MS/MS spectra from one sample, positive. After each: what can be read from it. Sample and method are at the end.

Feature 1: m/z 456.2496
106.0623 10
107.0487 22 C7H7O+
120.0837 9
136.0730 14
147.0448 49
148.0452 9
158.0978 9
163.0395 48 C9H7O3+
171.0827 11
173.1265 7
177.0535 16 C10H9O3+
192.0975 8 C6H14N3O4+
200.0722 9
201.0577 8
204.0973 16 C7H14N3O4+
206.1160 100 C12H16NO2+
207.1186 14
211.0680 7
219.9988 7
220.0927 19 C7H14N3O5+
222.1083 39 C7H16N3O5+
223.1121 12
232.1471 8
234.1109 8 C13H16NO3+
277.1847 9
284.1348 8
292.1990 10
294.2129 11
Identity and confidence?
Ion formula C25H34N3O5+; adduct and structure open. Observed at 207 s.

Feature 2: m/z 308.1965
89.0368 6
117.0327 12 C8H5O+
121.0628 8
129.0527 5
135.0446 17 C8H7O2+
135.0722 5
136.0511 4 C6H6N3O+
143.0832 4
145.0276 13 C9H5O2+
145.1042 4
146.0111 5
146.0319 16
163.0388 100 C9H7O3+
164.0413 18
165.1428 4
177.0531 5
178.0570 5
182.0064 4
184.0681 4
193.0059 5
199.0857 5
199.1096 9
209.0892 5
218.9859 4
220.0967 38 C12H14NO3+ loss of C4H12N2
234.1558 6
263.0781 5
265.1231 5
What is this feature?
Ion C16H26N3O3+, likely [M+H]+ of C16H25N3O3; structure open. Observed at 214 s.
Ranked candidates for C16H25N3O3 [M+H]+: N-caffeoylspermidine, NCCCCNCCCNC(=O)C=Cc1ccc(O)c(O)c1: 0.33; NCCCNCCCCNC(=O)C=Cc1ccc(O)c(O)c1 (in silico): 0.14; none of these: 0.53

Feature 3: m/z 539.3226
110.0698 17
112.1144 19
120.0815 16 C8H10N+
129.1401 27
133.0987 14
146.0656 14
147.0433 66 C9H7O2+
151.0759 21 C9H11O2+
155.1152 11
159.0913 10 C10H11N2+
191.0683 100 C9H9N3O2+•
192.0727 16
204.1053 20
208.1050 9
214.1916 15 C11H24N3O+
229.1530 10 C11H21N2O3+
229.1987 19
247.1447 26 C14H19N2O2+
248.1295 23 C17H16N2+•
249.1316 10
293.2000 10 C20H25N2+
319.2044 28 C23H27O+
320.2012 13 C22H26NO+
375.2383 15 C20H31N4O3+
376.2571 12 C21H34N3O3+
393.2856 21 C21H37N4O3+
467.2387 10
539.3191 52 C30H43N4O5+ precursor
Annotation?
Ion C30H43N4O5+, likely [M+H]+ of C30H42N4O5; structure open. Observed at 234 s.
Ranked candidates for C30H42N4O5 [M+H]+: COc1ccc(C=CC(=O)N2CCCCNCCCNC(c3ccc(O)cc3)CC(=O)NCCC2)cc1OC (in silico): 0.13; none of these: 0.87

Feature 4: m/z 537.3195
85.0278 21 C4H5O2+
121.0971 9 C4H13N2O2+
126.0219 80 C2H8NO3S+
128.0173 10
135.1113 8
138.1255 9
144.1015 42 C7H14NO2+
149.1295 10
175.1467 8 C13H19+
177.0511 13 C5H9N2O5+
223.2078 32
231.1207 12
251.1977 16
255.1566 9
268.2244 10
269.2115 22 C16H29O3+
287.2206 44 C16H31O4+
288.2244 13
325.2383 23 C19H33O4+
353.2239 10
358.2093 14 C17H30N2O6+•
359.2064 9 C18H31O7+
376.2160 10 C18H34NO5S+
401.1906 8
411.3179 16
412.3047 100 C23H42NO5+
413.3124 42
537.3188 98 C25H49N2O8S+ precursor
Identity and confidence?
Ion C25H49N2O8S+, likely [M+H]+ of C25H48N2O8S; structure open. Class: Fatty Acyls. Observed at 290 s.
Ranked candidates for C25H48N2O8S [M+H]+: C[N+](C)(C)CC(CC(=O)[O-])OC(=O)CCCCCCCCCCCCCCC(=O)NCCS(=O)(=O)O (in silico): 0.19; none of these: 0.81

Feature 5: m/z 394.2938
85.0275 100 C4H5O2+
86.0323 15
93.0729 21
95.0876 7
105.0706 12 C8H9+
107.0895 15
117.0728 6
119.0842 11
121.0650 6 C8H9O+
121.0991 7
129.0830 11
130.0778 5
131.0902 7
133.1045 5
135.0733 5
135.1121 8
138.0560 6
144.1018 14 C7H14NO2+
145.1003 8 C11H13+
146.0565 6
147.1165 5 C11H15+
150.1024 6
151.1443 6
178.0947 7
183.0686 7
187.9978 5
243.1689 6
394.2920 13 C23H40NO4+ precursor
Annotation?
Ion formula C23H40NO4+; adduct and structure open. Class: Fatty Acyls. Observed at 402 s.

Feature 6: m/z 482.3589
86.0950 5
98.9812 4
104.1066 62 C5H14NO+
107.0849 5
117.0709 4
124.9997 38 C2H6O4P+
126.0046 5
129.0509 5
131.0848 4
144.0546 4
166.0620 8 C5H13NO3P+
181.0242 28
184.0726 100 C5H15NO4P+
185.0683 7
231.2073 4
239.1024 4
240.0994 12
305.2479 4
480.3526 9
Best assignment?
C24H52NO6P, [M+H]+: LPC O-16:0 or an isomer (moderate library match). (ether lysophosphatidylcholine). Observed at 412 s.

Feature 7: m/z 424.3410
81.0714 5
83.0851 6 C6H11+
85.0290 100 C4H5O2+
93.0678 5
95.0835 16
97.0630 10
105.0693 18 C8H9+
109.0887 5
109.1074 5
113.0953 5 C7H13O+
123.1116 5
124.0329 5
129.0694 6 C10H9+
133.0981 7
135.1167 5 C10H15+
139.1057 6
144.1024 24 C7H14NO2+
152.1145 6
161.1281 6
366.2687 5
What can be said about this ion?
Ion formula C25H46NO4+; adduct and structure open. Class: Fatty Acyls. Observed at 476 s.

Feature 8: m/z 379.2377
128.0608 4
235.0899 5
250.0717 5
251.0812 100 C15H11N2O2+
252.0836 11
253.0833 9
261.0779 7
308.1521 12 C19H20N2O2+•
309.1560 13
Which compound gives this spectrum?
Ion C24H31N2O2+, likely [M+H]+ of C24H30N2O2; structure open. Class: Anthracenes. Observed at 555 s.
Ranked candidates for C24H30N2O2 [M+H]+: 1,4-bis(pentylamino)anthracene-9,10-dione, CCCCCNc1ccc(NCCCCC)c2c1C(=O)c1ccccc1C2=O: 0.51; 1,4-bis(3-methylbutylamino)anthracene-9,10-dione, CC(C)CCNc1ccc(NCCC(C)C)c2c1C(=O)c1ccccc1C2=O: 0.10; none of these: 0.39

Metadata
Organism or sample type: Mus musculus
Instrument: maXis
Preparation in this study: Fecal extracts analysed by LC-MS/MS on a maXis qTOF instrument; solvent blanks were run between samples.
Method: maXis qTOF, LC-MS/MS
Treatment: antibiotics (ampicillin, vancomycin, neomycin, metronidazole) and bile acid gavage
Material: feces
Time: week 1
Title: Antibiotic Mice Gavage Fecal Longitudinal Study
